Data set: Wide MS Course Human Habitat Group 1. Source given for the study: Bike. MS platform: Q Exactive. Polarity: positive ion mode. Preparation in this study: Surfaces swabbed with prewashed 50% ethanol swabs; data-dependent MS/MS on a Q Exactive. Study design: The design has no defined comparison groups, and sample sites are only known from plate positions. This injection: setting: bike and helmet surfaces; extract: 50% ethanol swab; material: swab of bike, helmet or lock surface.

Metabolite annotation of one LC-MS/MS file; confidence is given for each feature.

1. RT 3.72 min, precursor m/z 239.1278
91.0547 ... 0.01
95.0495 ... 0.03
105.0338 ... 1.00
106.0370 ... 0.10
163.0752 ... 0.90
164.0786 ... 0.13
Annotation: C13H19O4+; most likely C13H18O4 as [M+H]+. No structure assigned. Likely class: Benzene and substituted derivatives. (p = 0.97).
Annotated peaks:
105.0338 C7H5O+ (C6H14O3 lost)
163.0752 C10H11O2+ (C3H8O2 lost)

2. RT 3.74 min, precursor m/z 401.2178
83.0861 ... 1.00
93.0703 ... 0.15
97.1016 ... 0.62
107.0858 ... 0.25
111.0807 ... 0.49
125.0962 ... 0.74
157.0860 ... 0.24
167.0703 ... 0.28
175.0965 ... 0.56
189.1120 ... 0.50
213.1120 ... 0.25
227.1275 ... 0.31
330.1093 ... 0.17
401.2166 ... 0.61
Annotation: Composition C20H33O8+; not identified further. May be an in-source fragment. (p = 0.90).
Annotated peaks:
83.0861 C6H11+
93.0703 C7H9+
97.1016 C7H13+
107.0858 C8H11+
111.0807 C7H11O+
157.0860 C8H13O3+
167.0703 C9H11O3+
175.0965 C8H15O4+
189.1120 C9H17O4+
213.1120 C11H17O4+ (C9H16O4 lost)
227.1275 C12H19O4+ (C8H14O4 lost)
401.2166 precursor

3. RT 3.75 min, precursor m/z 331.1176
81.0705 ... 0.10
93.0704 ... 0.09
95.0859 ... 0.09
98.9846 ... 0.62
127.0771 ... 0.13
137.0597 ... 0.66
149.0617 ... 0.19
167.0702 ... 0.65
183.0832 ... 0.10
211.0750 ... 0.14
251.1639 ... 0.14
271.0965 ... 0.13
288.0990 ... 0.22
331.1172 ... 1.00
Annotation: Composition C18H19O6+; not identified further. (p = 0.93).
Annotated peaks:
81.0705 C6H9+
93.0704 C7H9+
95.0859 C7H11+
137.0597 C8H9O2+ (C10H10O4 lost)
167.0702 C9H11O3+ (C9H8O3 lost)
211.0750 C14H11O2+ (C4H8O4 lost)
271.0965 C16H15O4+ (C2H4O2 lost)
288.0990 C16H16O5+•
331.1172 precursor
